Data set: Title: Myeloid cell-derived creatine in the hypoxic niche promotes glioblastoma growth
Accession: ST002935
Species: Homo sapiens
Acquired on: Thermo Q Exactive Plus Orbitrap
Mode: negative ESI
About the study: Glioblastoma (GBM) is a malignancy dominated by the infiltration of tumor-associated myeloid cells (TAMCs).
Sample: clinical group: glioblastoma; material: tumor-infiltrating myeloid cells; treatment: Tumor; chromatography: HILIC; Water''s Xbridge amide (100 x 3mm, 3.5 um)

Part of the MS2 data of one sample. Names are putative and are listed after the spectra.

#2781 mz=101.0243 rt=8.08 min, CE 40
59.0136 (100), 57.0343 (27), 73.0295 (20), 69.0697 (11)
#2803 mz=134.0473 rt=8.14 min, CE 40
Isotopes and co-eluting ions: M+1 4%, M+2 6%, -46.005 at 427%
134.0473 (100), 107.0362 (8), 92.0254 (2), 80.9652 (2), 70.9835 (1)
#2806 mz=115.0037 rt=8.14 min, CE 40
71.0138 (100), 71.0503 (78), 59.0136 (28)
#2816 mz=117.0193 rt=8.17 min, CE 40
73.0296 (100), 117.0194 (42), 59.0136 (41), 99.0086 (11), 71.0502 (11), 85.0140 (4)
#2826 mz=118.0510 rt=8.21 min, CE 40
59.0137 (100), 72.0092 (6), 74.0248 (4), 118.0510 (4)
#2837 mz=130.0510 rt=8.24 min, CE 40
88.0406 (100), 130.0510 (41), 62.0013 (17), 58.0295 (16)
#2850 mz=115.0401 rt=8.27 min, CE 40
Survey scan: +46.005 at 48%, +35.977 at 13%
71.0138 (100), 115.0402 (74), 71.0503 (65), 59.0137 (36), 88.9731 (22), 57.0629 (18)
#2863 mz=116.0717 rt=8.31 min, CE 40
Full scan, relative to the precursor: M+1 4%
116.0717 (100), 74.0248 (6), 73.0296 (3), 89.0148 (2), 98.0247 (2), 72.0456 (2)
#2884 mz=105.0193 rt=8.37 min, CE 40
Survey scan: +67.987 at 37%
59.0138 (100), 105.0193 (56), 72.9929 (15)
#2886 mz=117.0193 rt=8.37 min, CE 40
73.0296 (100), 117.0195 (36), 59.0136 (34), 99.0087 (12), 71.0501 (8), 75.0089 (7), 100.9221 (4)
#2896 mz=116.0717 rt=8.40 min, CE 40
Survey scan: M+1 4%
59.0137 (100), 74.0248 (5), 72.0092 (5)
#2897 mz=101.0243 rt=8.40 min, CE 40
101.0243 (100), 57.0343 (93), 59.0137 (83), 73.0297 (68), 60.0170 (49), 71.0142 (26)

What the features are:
2781 (101.0243): Ion C4H5O3-, likely [M-H]- of C4H6O3; structure open. (p = 0.98).
Candidates for C4H6O3 [M-H]-, with the chance of each: Acetic anhydride, CC(=O)OC(C)=O: 20% | 3,4-dihydroxybut-3-en-2-one, CC(=O)C(O)=CO: 17% | Methyl pyruvate, COC(=O)C(C)=O: 4% | other: 59%
Peak formulas, by exact mass: 57.0343: C3H5O- (CO2 lost) | 59.0136: C2H3O2- (C2H2O lost) | 73.0295: C3H5O2- (CO lost)
2803 (134.0473): Composition C5H4N5-; not identified further. (p = 1.00).
Peak formulas, by exact mass: 92.0254: C4H2N3- (CH2N2 lost) | 107.0362: C4H3N4- (HCN lost) | 134.0473: precursor
2806 (115.0037): Composition C4H3O4-; not identified further.
Peak formulas, by exact mass: 59.0136: C2H3O2- (C2O2 lost) | 71.0138: C3H3O2- (CO2 lost)
2816 (117.0193): Composition C4H5O4-; not identified further.
Peak formulas, by exact mass: 59.0136: C2H3O2- (C2H2O2 lost) | 73.0296: C3H5O2- (CO2 lost) | 99.0086: C4H3O3- (H2O lost) | 117.0194: precursor
2826 (118.0510): Ion C4H8NO3-, likely [M-H]- of C4H9NO3; structure open. Likely class: Carboxylic acids and derivatives. (p = 0.95).
Candidates for C4H9NO3 [M-H]-, with the chance of each: threonine, CC(O)C(N)C(=O)O: 44% | N-hydroxy-N-(2-hydroxyethyl)acetamide, CC(=O)N(O)CCO: 9% | .gamma.-Amino-.beta.-hydroxybutyric acid, NCC(O)CC(=O)O: 8% | N-ethoxy-N-hydroxyacetamide, CCON(O)C(C)=O: 8% | N-hydroxy-N-(1-hydroxyethyl)acetamide, CC(=O)N(O)C(C)O: 5% | other: 26%
Peak formulas, by exact mass: 59.0137: C2H3O2- (C2H5NO lost) | 72.0092: C2H2NO2- (C2H6O lost) | 74.0248: C2H4NO2- (C2H4O lost) | 118.0510: precursor
2837 (130.0510): Ion C5H8NO3-, likely [M-H]- of C5H9NO3; structure open. (p = 0.95).
Candidates for C5H9NO3 [M-H]-, with the chance of each: N-acetylalanine, CC(=O)NC(C)C(=O)O: 41% | N-Acetyl-beta-alanine, CC(=O)NCCC(=O)O: 22% | 2-(1-hydroxyethenylamino)propanoic acid, C=C(O)NC(C)C(=O)O: 12% | other: 25%
Peak formulas, by exact mass: 58.0295: C2H4NO- (C3H4O2 lost) | 88.0406: C3H6NO2- (C2H2O lost) | 130.0510: precursor
2850 (115.0401): Ion C5H7O3-, likely [M-H]- of C5H8O3; structure open. (p = 0.97).
Candidates for C5H8O3 [M-H]-, with the chance of each: 5-oxopentanoate, O=CCCCC(=O)O: 34% | 4-methyloxetane-2-carboxylic acid, CC1CC(C(=O)O)O1: 10% | 2,3-dimethyloxirane-2-carboxylic acid, CC1OC1(C)C(=O)O: 7% | 2-Oxopentanoic acid, CCCC(=O)C(=O)O: 5% | other: 44%
Peak formulas, by exact mass: 59.0137: C2H3O2- (C3H4O lost) | 71.0138: C3H3O2- (C2H4O lost) | 71.0503: C4H7O- (CO2 lost) | 115.0402: precursor
2863 (116.0717): Composition C5H10NO2-; not identified further. Likely class: Carboxylic acids and derivatives. (p = 1.00).
Peak formulas, by exact mass: 72.0456: C3H6NO- (C2H4O lost) | 73.0296: C3H5O2- (C2H5N lost) | 74.0248: C2H4NO2- (C3H6 lost) | 116.0717: precursor
2884 (105.0193): Composition C3H5O4-; not identified further.
Peak formulas, by exact mass: 59.0138: C2H3O2- (CH2O2 lost) | 72.9929: C2HO3- (CH4O lost) | 105.0193: precursor
2886 (117.0193): Composition C4H5O4-; not identified further.
Peak formulas, by exact mass: 59.0136: C2H3O2- (C2H2O2 lost) | 73.0296: C3H5O2- (CO2 lost) | 75.0089: C2H3O3- (C2H2O lost) | 99.0087: C4H3O3- (H2O lost) | 117.0195: precursor
2896 (116.0717): Composition C5H10NO2-; not identified further. (p = 1.00).
Peak formulas, by exact mass: 59.0137: C2H3O2- (C3H7N lost) | 72.0092: C2H2NO2- (C3H8 lost) | 74.0248: C2H4NO2- (C3H6 lost)
2897 (101.0243): Ion C4H5O3-, likely [M-H]- of C4H6O3; structure open. (p = 0.98).
Peak formulas, by exact mass: 57.0343: C3H5O- (CO2 lost) | 59.0137: C2H3O2- (C2H2O lost) | 71.0142: C3H3O2- (CH2O lost) | 73.0297: C3H5O2- (CO lost) | 101.0243: precursor
